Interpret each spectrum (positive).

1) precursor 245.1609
strong (>30%): 114.0920 [C6H12NO+ (loss of C4H9N3O2)]
medium (5-30%): 72.0810 [C4H10N+ (loss of C6H11N3O3)] 70.0654 [C4H8N+ (loss of C6H13N3O3)] 113.1080 [C6H13N2+ (loss of C4H8N2O3)] 115.0873 [C5H11N2O+ (loss of C5H10N2O2)] 157.0982 131.1187 [C6H15N2O+ (loss of C4H6N2O2)] 100.0511 [C3H6N3O+ (loss of C7H15NO2)] 181.0625 156.1142 120.0815 [C8H10N+ (loss of C2H11N3O3)] 98.0606 [C5H8NO+ (loss of C5H13N3O2)] 114.0556 [C5H8NO2+ (loss of C5H13N3O)] 245.1632 [C10H21N4O3+ precursor] 110.0608 [C6H8NO+ (loss of C4H13N3O2)] 134.0974
weak (<5%): 72.0447 [C3H6NO+ (loss of C7H15N3O2)] 154.0985
-> C10H21N4O3+; most likely C10H20N4O3 as [M+H]+. No structure assigned. Class: Carboxylic acids and derivatives. Retention time: 1.3 min.

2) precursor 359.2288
strong (>30%): 126.0909 [C7H12NO+] 84.0804 [C5H10N+]
medium (5-30%): 147.1125 [C6H15N2O2+] 130.0859 [C6H12NO2+] 213.1234 [C10H17N2O3+ (loss of C6H14N2O2)] 70.0648 [C4H8N+]
-> C16H31N4O5+; most likely C16H30N4O5 as [M+H]+. No structure assigned. Retention time: 1.3 min.
Structure candidates for C16H30N4O5 [M+H]+, most likely first: 0.15 CC(=O)NCCCCC(NC(C)=O)C(=O)NCCCCC(N)C(=O)O (in silico); 0.07 CC(=O)NCCCCC(NC(C)=O)C(=O)NC(CCCCN)C(=O)O (in silico); 0.78 something else

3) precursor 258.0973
strong (>30%): 152.0707 [C8H10NO2+ (loss of C3H6O4)] 100.0756 [C5H10NO+ (loss of C6H6O5)] 126.0913 [C7H12NO+ (loss of C4H4O5)] 70.0650 [C4H8N+ (loss of C7H8O6)] 134.0965 [C9H12N+ (loss of C2H4O6)] 124.0757 [C7H10NO+ (loss of C4H6O5)]
medium (5-30%): 170.0816 [C8H12NO3+ (loss of C3H4O3)] 79.0540 [C6H7+ (loss of C5H9NO6)] 198.0766 [C9H12NO4+ (loss of C2H4O2)] 135.0441 [C8H7O2+ (loss of C3H9NO4)] 154.0863 [C8H12NO2+ (loss of C3H4O4)] 84.0806 [C5H10N+ (loss of C6H6O6)] 81.0696 [C6H9+ (loss of C5H7NO6)] 84.0442 [C4H6NO+ (loss of C7H10O5)] 107.0491 [C7H7O+ (loss of C4H9NO5)] 128.0706 [C6H10NO2+ (loss of C5H6O4)] 98.0965 [C6H12N+ (loss of C5H4O6)] 96.0806 [C6H10N+ (loss of C5H6O6)]
-> Composition C11H16NO6+; not identified further. Retention time: 1.3 min.

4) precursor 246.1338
strong (>30%): 200.1282 [C10H18NO3+ (loss of CH2O2)] 72.0805 [C4H10N+ (loss of C7H10O5)] 182.1177 [C10H16NO2+ (loss of CH2O2 + H2O)] 122.0963 [C8H12N+ (loss of C3H8O5)]
medium (5-30%): 55.0541 [C4H7+ (loss of C7H13NO5)] 128.0705 [C6H10NO2+ (loss of C5H10O3)] 164.1071 [C10H14NO+ (loss of CH6O4)] 83.0489 [C5H7O+ (loss of C6H13NO4)] 136.1120 [C9H14N+ (loss of C2H6O5)] 71.0727 111.0439 [C6H7O2+ (loss of C5H13NO3)] 102.0912 [C5H12NO+ (loss of C6H8O4)] 127.0626 84.0806 [C5H10N+ (loss of C6H10O5)] 56.0493 [C3H6N+ (loss of C8H14O5)] 110.0599 [C6H8NO+ (loss of C5H12O4)] 140.0706 [C7H10NO2+ (loss of C4H10O3)] 67.0541 [C5H7+ (loss of C6H13NO5)]
-> C11H20NO5+; most likely C11H19NO5 as [M+H]+. No structure assigned. Retention time: 1.3 min.

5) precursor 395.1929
strong (>30%): 120.0807 [C8H10N+]
medium (5-30%): 144.0655 [C6H10NO3+] 161.0920 [C6H13N2O3+] 248.1241 [C9H18N3O5+ (loss of C9H9NO)] 173.0922 [C7H13N2O3+] 143.0815 [C6H11N2O2+] 235.1079 [C12H15N2O3+ (loss of C6H12N2O3)] 258.1078 [C10H16N3O5+ (loss of C8H11NO)]
weak (<5%): 230.1136 [C9H16N3O4+ (loss of C9H11NO2)] 290.1503 [C15H20N3O3+ (loss of C3H7NO3)] 185.0919 [C8H13N2O3+] 114.0549 [C5H8NO2+] 88.0392 70.0650
-> C18H27N4O6+; most likely C18H26N4O6 as [M+H]+. No structure assigned. Class: Carboxylic acids and derivatives. Retention time: 1.3 min.

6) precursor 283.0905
strong (>30%): 212.0532 [C7H11NNaO5+ (loss of C3H5NO)] 283.0909 [C10H16N2NaO6+ precursor] 154.0475 [C5H9NNaO3+ (loss of C5H7NO3)] 194.0424 [C7H9NNaO4+ (loss of C3H7NO2)]
medium (5-30%): 152.0318 [C5H7NNaO3+ (loss of C5H9NO3)] 109.0760 [C6H9N2+ (loss of C4H7NaO6)] 170.0422 [C5H9NNaO4+ (loss of C5H7NO2)] 114.0548 [C5H8NO2+ (loss of C5H8NNaO4)] 70.0649 [C4H8N+] 134.0964 [C9H12N+ (loss of CH4NNaO6)] 84.0442 [C4H6NO+ (loss of C6H10NNaO5)] 95.0606 [C5H7N2+ (loss of C5H9NaO6)] 223.0702 [C10H11N2O4+ (loss of H5NaO2)] 191.0898 84.0806 [C5H10N+ (loss of C5H6NNaO6)] 131.9737 155.0813 [C7H11N2O2+ (loss of C3H5NaO4)] 115.0583
-> C10H16N2NaO6+; most likely C10H16N2O6 as [M+Na]+. No structure assigned. Class: Carboxylic acids and derivatives. This ion alone may not settle the call. Retention time: 1.3 min.

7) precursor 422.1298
strong (>30%): 144.0655 [C6H10NO3+] 100.0391 [C4H6NO2+]
medium (5-30%): 98.0598 [C5H8NO+] 118.0498 [C4H8NO3+] 180.0657 [C9H10NO3+] 212.0919 [C10H14NO4+] 172.0608 [C7H10NO4+] 195.0654 [C10H11O4+] 134.0963 [C9H12N+] 101.0231 [C4H5O3+] 258.0975 [C11H16NO6+ (loss of C5H8O6)] 138.0550 [C7H8NO2+] 241.0711 [C11H13O6+ (loss of C5H11NO6)] 240.0866 [C11H14NO5+ (loss of C5H10O7)] 223.0601 [C11H11O5+ (loss of C5H13NO7)] 167.0707 [C9H11O3+] 158.0811 [C7H12NO3+] 294.0970 [C14H16NO6+ (loss of C2H8O6)]
-> Composition C16H24NO12+; not identified further. Retention time: 1.3 min.

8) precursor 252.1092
strong (>30%): 162.0774 [C7H8N5+ (loss of C3H6O3)] 135.0677 [C8H9NO+•] 150.0775 [C6H8N5+ (loss of C4H6O3)]
medium (5-30%): 123.0439 [C7H7O2+ (loss of C3H7N5O)] 206.1179 136.0617 [C5H6N5+ (loss of C5H8O3)] 252.1095 [C10H14N5O3+ precursor] 120.0807 [C8H10N+ (loss of C2H4N4O3)] 122.0598 [C7H8NO+ (loss of C3H6N4O2)] 119.0492 234.0987 [C10H12N5O2+ (loss of H2O)] 123.0634 123.0914 [C7H11N2+ (loss of C3H3N3O3)] 84.0440 [C4H6NO+ (loss of C6H8N4O2)] 70.0650 [C4H8N+ (loss of C6H6N4O3)] 192.0525 88.0753 [C4H10NO+ (loss of C6H4N4O2)] 107.0488 [C7H7O+ (loss of C3H7N5O2)]
-> Tentative composition C10H14N5O3+. Retention time: 1.3 min.

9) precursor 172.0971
strong (>30%): 112.0755 [C6H10NO+ (loss of C2H4O2)]
medium (5-30%): 71.0489 [C4H7O+ (loss of C4H7NO2)] 67.0540 [C5H7+ (loss of C3H7NO3)] 70.0649 [C4H8N+ (loss of C4H6O3)] 84.0805 [C5H10N+ (loss of C3H4O3)] 71.9291 107.9502 84.0442 [C4H6NO+ (loss of C4H8O2)] 98.0598 [C5H8NO+ (loss of C3H6O2)] 60.0442 [C2H6NO+ (loss of C6H8O2)] 94.0650 [C6H8N+ (loss of C2H6O3)] 126.0548 [C6H8NO2+ (loss of C2H6O)] 130.9663 89.9397 69.0696 [C5H9+ (loss of C3H5NO3)] 95.0490 [C6H7O+ (loss of C2H7NO2)] 55.0177 [C3H3O+ (loss of C5H11NO2)] 130.0862 [C6H12NO2+ (loss of C2H2O)]
-> Composition C8H14NO3+; not identified further. Retention time: 1.4 min.

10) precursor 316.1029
strong (>30%): 100.0756 [C5H10NO+] 274.0932 156.1019 [C8H14NO2+ (loss of C5H4O6)] 166.0865 [C9H12NO2+ (loss of C4H6O6)] 70.0650 [C4H8N+] 138.0914 [C8H12NO+ (loss of C5H6O7)] 149.0598 [C9H9O2+ (loss of C4H9NO6)] 111.0804 [C7H11O+] 210.0765 [C10H12NO4+ (loss of C3H6O4)] 128.0706 [C6H10NO2+ (loss of C7H8O6)] 84.0806 [C5H10N+] 164.0709 [C9H10NO2+ (loss of C4H8O6)]
medium (5-30%): 183.0656 [C9H11O4+ (loss of C4H7NO4)] 182.0814 [C9H12NO3+ (loss of C4H6O5)] 156.1384 121.0649 [C8H9O+ (loss of C5H9NO7)] 139.0755 [C8H11O2+ (loss of C5H7NO6)] 212.0923 [C10H14NO4+ (loss of C3H4O4)]
-> Composition C13H18NO8+; not identified further. Retention time: 1.4 min.

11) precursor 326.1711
strong (>30%): 155.0813 [C7H11N2O2+ (loss of C8H13NO3)] 326.1716 [C15H24N3O5+ precursor] 112.0755 [C6H10NO+] 169.0973 [C8H13N2O2+ (loss of C7H11NO3)]
medium (5-30%): 267.1342 [C13H19N2O4+ (loss of C2H5NO)] 70.0649 [C4H8N+] 197.1285 [C10H17N2O2+ (loss of C5H7NO3)] 266.1503 [C13H20N3O3+ (loss of C2H4O2)] 84.0805 [C5H10N+] 134.0961 [C9H12N+ (loss of C6H12N2O5)] 284.1609 [C13H22N3O4+ (loss of C2H2O)] 98.0598 [C5H8NO+] 86.0966 [C5H12N+] 114.0917 [C6H12NO+] 72.0804 [C4H10N+] 100.0756 [C5H10NO+] 130.0496 [C5H8NO3+ (loss of C10H16N2O2)] 130.0862 [C6H12NO2+ (loss of C9H12N2O3)]
-> C15H24N3O5+; most likely C15H23N3O5 as [M+H]+. No structure assigned. Retention time: 1.4 min.

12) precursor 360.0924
strong (>30%): 196.0605 [C9H10NO4+ (loss of C5H8O6)] 152.0705 [C8H10NO2+] 151.0388 [C8H7O3+] 150.0548 [C8H8NO2+] 133.0283 [C8H5O2+] 198.0760 [C9H12NO4+ (loss of C5H6O6)] 101.0230 [C4H5O3+] 232.0608 [C12H10NO4+ (loss of C2H8O6)] 214.0714 [C9H12NO5+ (loss of C5H6O5)]
medium (5-30%): 126.0911 [C7H12NO+] 122.0598 [C7H8NO+] 84.0805 [C5H10N+] 168.0656 [C8H10NO3+ (loss of C6H8O7)] 204.0657 [C11H10NO3+ (loss of C3H8O7)] 124.0755 [C7H10NO+] 100.0391 [C4H6NO2+] 134.0963 [C9H12N+] 250.0714 [C12H12NO5+ (loss of C2H6O5)]
-> Tentative composition C14H18NO10+. This ion alone may not settle the call. Retention time: 1.4 min.

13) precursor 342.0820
strong (>30%): 151.0389 [C8H7O3+ (loss of C6H9NO6)] 196.0604 [C9H10NO4+ (loss of C5H6O5)] 133.0283 [C8H5O2+] 70.0649 [C4H8N+] 150.0548 [C8H8NO2+ (loss of C6H8O7)] 122.0598 [C7H8NO+] 232.0609 [C12H10NO4+ (loss of C2H6O5)] 204.0658 [C11H10NO3+ (loss of C3H6O6)] 101.0231 [C4H5O3+]
medium (5-30%): 176.0708 [C10H10NO2+ (loss of C4H6O7)] 123.0439 [C7H7O2+] 250.0714 [C12H12NO5+ (loss of C2H4O4)] 114.0548 [C5H8NO2+] 100.0390 [C4H6NO2+] 79.0539 [C6H7+] 107.0489 [C7H7O+] 168.0656 [C8H10NO3+ (loss of C6H6O6)] 138.0550 [C7H8NO2+]
-> Tentative composition C14H16NO9+. Retention time: 1.4 min.

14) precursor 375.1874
strong (>30%): 170.0813 [C8H12NO3+] 212.1033 [C9H14N3O3+ (loss of C6H13NO4)] 101.0707 [C4H9N2O+] 200.1280 [C10H18NO3+ (loss of C5H9N3O4)] 161.0921 [C6H13N2O3+] 84.0442 [C4H6NO+] 142.0863 [C7H12NO2+] 130.0499 [C5H8NO3+] 272.1248 213.0873 [C9H13N2O4+ (loss of C6H14N2O3)] 167.0817 [C8H11N2O2+] 72.0805 [C4H10N+]
medium (5-30%): 147.0763 [C5H11N2O3+] 194.0924 [C9H12N3O2+ (loss of C6H15NO5)] 143.0815 [C6H11N2O2+] 144.0656 [C6H10NO3+] 169.0974 [C8H13N2O2+] 100.0754 [C5H10NO+]
-> C15H27N4O7+; most likely C15H26N4O7 as [M+H]+. No structure assigned. Retention time: 1.4 min.

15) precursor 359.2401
strong (>30%): 70.0649 [C4H8N+] 183.1244 [C8H15N4O+ (loss of C7H16N2O3)] 246.1566 [C9H20N5O3+ (loss of C6H11NO)] 359.2403 [C15H31N6O4+ precursor] 84.0807 [C5H10N+]
medium (5-30%): 126.0913 [C7H12NO+] 112.0868 [C5H10N3+] 229.1301 [C9H17N4O3+ (loss of C6H14N2O)] 141.1023 [C7H13N2O+] 157.1080 [C6H13N4O+] 168.1132 [C8H14N3O+ (loss of C7H17N3O3)] 140.0819 [C6H10N3O+] 71.0490 [C4H7O+] 189.1237 [C8H17N2O3+ (loss of C7H14N4O)] 115.0864 [C5H11N2O+] 129.1027 [C6H13N2O+] 169.0975 [C8H13N2O2+ (loss of C7H18N4O2)] 134.0967 [C9H12N+]
-> C15H31N6O4+; most likely C15H30N6O4 as [M+H]+. No structure assigned. Class: Polypeptides. Retention time: 1.4 min.

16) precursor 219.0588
strong (>30%): 67.0414 125.0166 [C5H5N2S+ (loss of C6H6O)] 74.0597
medium (5-30%): 56.0493 [C3H6N+ (loss of C8H5NOS)] 72.0805 126.0245 [C5H6N2S+•] 219.0588 [C11H11N2OS+ precursor] 98.0057 [C4H4NS+ (loss of C7H7NO)] 84.0441 [C4H6NO+ (loss of C7H5NS)] 84.0807 203.1439 55.9342
weak (<5%): 112.0758 86.0963 105.0696 72.9368 118.0865 95.0489
-> Tentative composition C11H11N2OS+. Retention time: 1.4 min.

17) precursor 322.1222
strong (>30%): 125.0168 [C5H5N2S+ (loss of C10H15NO3)] 219.0589 [C11H11N2OS+ (loss of C4H9NO2)] 67.0415 60.0807 [C3H10N+]
medium (5-30%): 278.1326 [C14H20N3OS+ (loss of CO2)] 126.0247
-> Level 4: C15H19N3O3S | [M+H]+. Retention time: 1.4 min.

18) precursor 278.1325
strong (>30%): 125.0168 [C5H5N2S+ (loss of C9H15NO)] 219.0589 [C11H11N2OS+ (loss of C3H9N)] 67.0417 60.0808 [C3H10N+]
medium (5-30%): 278.1324 [C14H20N3OS+ precursor] 126.0247
weak (<5%): 134.0965
-> Formula only (level 4): ion C14H20N3OS+; adduct uncertain. May be an in-source fragment of scan 17. Retention time: 1.4 min.

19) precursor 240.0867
strong (>30%): 70.0649 [C4H8N+ (loss of C7H6O5)] 152.0707 [C8H10NO2+ (loss of C3H4O3)] 135.0441 [C8H7O2+ (loss of C3H7NO3)] 79.0540 [C6H7+ (loss of C5H7NO5)] 124.0756 [C7H10NO+ (loss of C4H4O4)] 107.0490 [C7H7O+ (loss of C4H7NO4)]
medium (5-30%): 110.0599 [C6H8NO+ (loss of C5H6O4)] 198.0762 [C9H12NO4+ (loss of C2H2O)] 81.0696 [C6H9+ (loss of C5H5NO5)] 77.0383 [C6H5+ (loss of C5H9NO5)] 180.0656 [C9H10NO3+ (loss of C2H4O2)] 154.0864 [C8H12NO2+ (loss of C3H2O3)] 85.0281 [C4H5O2+ (loss of C7H9NO3)] 137.0596 [C8H9O2+ (loss of C3H5NO3)] 95.0490 [C6H7O+ (loss of C5H7NO4)] 181.0501 [C9H9O4+ (loss of C2H5NO)] 96.0806 [C6H10N+ (loss of C5H4O5)] 82.0650 [C5H8N+ (loss of C6H6O5)]
-> Composition C11H14NO5+; not identified further. Retention time: 1.5 min.

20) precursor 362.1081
strong (>30%): 198.0760 [C9H12NO4+ (loss of C5H8O6)] 152.0707 [C8H10NO2+] 216.0869 [C9H14NO5+ (loss of C5H6O5)] 234.0763 [C12H12NO4+ (loss of C2H8O6)]
medium (5-30%): 107.0492 [C7H7O+] 135.0442 [C8H7O2+] 124.0757 [C7H10NO+] 101.0233 [C4H5O3+] 170.0814 [C8H12NO3+ (loss of C6H8O7)] 180.0657 [C9H10NO3+ (loss of C5H10O7)] 244.0817 [C10H14NO6+ (loss of C4H6O4)] 81.0699 [C6H9+] 206.0812 [C11H12NO3+ (loss of C3H8O7)] 153.0547 [C8H9O3+] 100.0393 [C4H6NO2+] 125.0598 [C7H9O2+] 79.0543 [C6H7+] 181.0499 [C9H9O4+ (loss of C5H11NO6)]
-> Composition C14H20NO10+; not identified further. Class: Carboxylic acids and derivatives. Retention time: 1.5 min.

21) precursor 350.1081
strong (>30%): 100.0391 [C4H6NO2+] 141.0546 [C7H9O3+] 118.0497 [C4H8NO3+] 101.0232 [C4H5O3+] 186.0762 [C8H12NO4+ (loss of C5H8O6)] 140.0705 [C7H10NO2+]
medium (5-30%): 123.0440 [C7H7O2+] 99.0439 [C5H7O2+] 180.0656 [C9H10NO3+ (loss of C4H10O7)] 187.0602 [C8H11O5+ (loss of C5H9NO5)] 97.0646 [C6H9O+] 95.0490 [C6H7O+] 168.0657 [C8H10NO3+ (loss of C5H10O7)] 169.0501 [C8H9O4+ (loss of C5H11NO6)] 90.0547 [C3H8NO2+] 219.0983 138.0547 [C7H8NO2+] 84.0441 [C4H6NO+]
-> Composition C13H20NO10+; not identified further. Class: Carboxylic acids and derivatives. Retention time: 1.5 min.

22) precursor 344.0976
strong (>30%): 198.0760 [C9H12NO4+ (loss of C5H6O5)] 107.0490 [C7H7O+] 135.0440 [C8H7O2+] 152.0705 [C8H10NO2+ (loss of C6H8O7)] 234.0764 [C12H12NO4+ (loss of C2H6O5)] 124.0756 [C7H10NO+] 206.0812 [C11H12NO3+ (loss of C3H6O6)]
medium (5-30%): 138.0548 [C7H8NO2+] 100.0391 [C4H6NO2+] 79.0540 [C6H7+] 101.0231 [C4H5O3+] 216.0869 [C9H14NO5+ (loss of C5H4O4)] 81.0696 [C6H9+] 70.0649 [C4H8N+] 153.0543 [C8H9O3+ (loss of C6H9NO6)] 170.0813 [C8H12NO3+ (loss of C6H6O6)] 91.0539 [C7H7+] 216.0658 [C12H10NO3+ (loss of C2H8O6)]
-> Composition C14H18NO9+; not identified further. Class: Carboxylic acids and derivatives. Retention time: 1.5 min.

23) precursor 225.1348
strong (>30%): 72.0805 [C4H10N+ (loss of C6H7N3O2)] 114.0912 [C6H12NO+ (loss of C4H5N3O)] 166.0976 [C8H12N3O+ (loss of C2H5NO)]
medium (5-30%): 97.0758 [C5H9N2+ (loss of C5H8N2O2)] 225.1344 [C10H17N4O2+ precursor] 84.0441 [C4H6NO+ (loss of C6H11N3O)] 70.0649 [C4H8N+ (loss of C6H9N3O2)] 60.0441 [C2H6NO+ (loss of C8H11N3O)] 112.0503 [C4H6N3O+ (loss of C6H11NO)] 55.0540 [C4H7+ (loss of C6H10N4O2)] 86.0597 [C4H8NO+ (loss of C6H9N3O)] 72.0440 [C3H6NO+ (loss of C7H11N3O)] 183.1242 [C8H15N4O+ (loss of C2H2O)] 115.0864 [C5H11N2O+ (loss of C5H6N2O)] 98.0597 [C5H8NO+ (loss of C5H9N3O)]
weak (<5%): 113.1073 [C6H13N2+ (loss of C4H4N2O2)] 179.1182 86.0961
-> C10H17N4O2+; most likely C10H16N4O2 as [M+H]+. No structure assigned. Retention time: 1.5 min.

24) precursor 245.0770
strong (>30%): 181.0608 [C8H9N2O3+ (loss of CH2O2 + H2O)] 114.0547 [C5H8NO2+ (loss of C4H5NO4)] 70.0648 [C4H8N+ (loss of C5H5NO6)] 110.0597 [C6H8NO+ (loss of C3H5NO5)]
medium (5-30%): 120.0805 [C8H10N+ (loss of CH3NO6)] 227.0665 [C9H11N2O5+ (loss of H2O)] 153.0656 [C7H9N2O2+ (loss of C2H4O4)] 166.0497 [C8H8NO3+ (loss of CH5NO3)] 134.0962 163.0501 [C8H7N2O2+ (loss of CH6O4)] 98.0597 [C5H8NO+ (loss of C4H5NO5)] 109.0757 [C6H9N2+ (loss of C3H4O6)] 135.0551 [C7H7N2O+ (loss of C2H6O5)] 84.0804 [C5H10N+ (loss of C4H3NO6)] 68.0491 [C4H6N+ (loss of C5H7NO6)] 138.0548 [C7H8NO2+ (loss of C2H5NO4)] 111.0914 [C6H11N2+ (loss of C3H2O6)] 94.0647 [C6H8N+ (loss of C3H5NO6)]
-> Composition C9H13N2O6+; not identified further. Class: Carboxylic acids and derivatives. Retention time: 1.5 min.

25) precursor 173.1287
strong (>30%): 114.0912 [C6H12NO+ (*CCCCNC(C)=O)] 72.0805 [C4H10N+ (loss of C4H7NO2)]
medium (5-30%): 131.1178 [C6H15N2O+ (loss of C2H2O)] 70.0649 [C4H8N+ (loss of C4H9NO2)] 60.0442 [C2H6NO+ (loss of C6H11NO)] 72.0442 [C3H6NO+ (loss of C5H11NO)]
weak (<5%): 72.9369 116.0704 [C5H10NO2+ (loss of C3H7N)] 55.0541 [C4H7+ (loss of C4H10N2O2)] 113.1072 [C6H13N2+ (loss of C2H4O2)] 90.9474
-> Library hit: N-(4-acetamidobutyl)acetamide; C8H16N2O2; [M+H]+; CC(=O)NCCCCNC(C)=O. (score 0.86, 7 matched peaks). Retention time: 1.6 min.

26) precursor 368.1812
strong (>30%): 120.0807 [C8H10N+]
medium (5-30%): 88.0392 [C3H6NO2+] 221.1134 [C8H17N2O5+ (loss of C9H9NO)] 235.1078 [C12H15N2O3+ (loss of C5H11NO3)] 134.0812 [C5H12NO3+] 143.0816 [C6H11N2O2+]
weak (<5%): 231.0979 88.0756 175.1079
-> C17H26N3O6+; most likely C17H25N3O6 as [M+H]+. No structure assigned. Class: Carboxylic acids and derivatives. Retention time: 1.6 min.

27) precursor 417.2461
strong (>30%): 70.0649 [C4H8N+] 417.2469 [C17H33N6O6+ precursor] 304.1624 241.1299 [C10H17N4O3+ (loss of C7H16N2O3)] 112.0867 [C5H10N3+]
medium (5-30%): 157.1083 [C6H13N4O+] 287.1360 [C13H21NO6+•] 134.0963 [C9H12N+] 140.0819 [C6H10N3O+] 199.1079 [C9H15N2O3+] 175.1194 [C6H15N4O2+] 71.0489 [C4H7O+] 171.1490 [C9H19N2O+] 124.0869 [C6H10N3+] 243.1346 72.0804 [C4H10N+] 226.1185 [C10H16N3O3+ (loss of C7H17N3O3)] 135.0996
-> C17H33N6O6+; most likely C17H32N6O6 as [M+H]+. No structure assigned. Retention time: 1.6 min.

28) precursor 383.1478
strong (>30%): 134.0964 [C9H12N+] 135.0998 216.0873 [C9H14NO5+ (loss of C5H13NO3S)]
medium (5-30%): 130.0499 [C5H8NO3+] 84.0441 [C4H6NO+] 104.0526 [C4H10NS+] 234.0978 [C9H16NO6+ (loss of C5H11NO2S)] 133.0318 [C5H9O2S+] 221.1138 [C8H17N2O5+ (loss of C6H10O3S)] 150.0583 [C5H12NO2S+] 152.0707 [C8H10NO2+] 222.1168 262.0749 [C10H16NO5S+ (loss of C4H11NO3)] 88.0390 [C3H6NO2+] 114.0549 [C5H8NO2+] 122.0811 [C4H12NO3+] 168.0660 [C8H10NO3+] 170.0815 [C8H12NO3+]
-> C14H27N2O8S+; most likely C14H26N2O8S as [M+H]+. No structure assigned. Class: Carboxylic acids and derivatives. Retention time: 1.7 min.
Structure candidates for C14H26N2O8S [M+H]+, most likely first: 0.19 CSCCC(NC(=O)CCC(NCC(O)C(O)CO)C(=O)O)C(=O)O (in silico); 0.81 something else

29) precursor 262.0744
strong (>30%): 56.0493 [C3H6N+] 61.0104 [C2H5S+] 104.0526 [C4H10NS+ (loss of C6H6O5)]
medium (5-30%): 85.0281 [C4H5O2+ (loss of C6H11NO3S)] 133.0317 [C5H9O2S+ (loss of C5H7NO3)] 168.0658 [C8H10NO3+ (loss of C2H6O2S)] 87.0260 [C4H7S+ (loss of C6H9NO5)] 216.0694 [C9H14NO3S+ (loss of CH2O2)] 130.0499 [C5H8NO3+ (loss of C5H8O2S)]
weak (<5%): 100.0754 [C5H10NO+ (loss of C5H6O4S)] 57.0333
-> Composition C10H16NO5S+; not identified further. Class: Carboxylic acids and derivatives. Retention time: 1.7 min.
Structure candidates for C10H15NO5S [M+H]+, most likely first: 0.05 CSCCC(NC(=O)C1CCC(=O)O1)C(=O)O (in silico); 0.05 CSCCC(NC(=O)C1=COCCO1)C(=O)O; 0.04 CSCCC(NC(=O)CCC(=O)C=O)C(=O)O (in silico); 0.86 something else

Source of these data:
Organism or sample type: Amycolatopsis japonicum
Instrument: Orbitrap ID-X
Preparation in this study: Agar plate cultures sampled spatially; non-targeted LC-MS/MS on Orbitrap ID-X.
Genotype: EDDS gene deletion mutant
Setting: agar plate
Title: Spatial Metabolomics of Amycolatopsis japonicum and different soil strain interactions
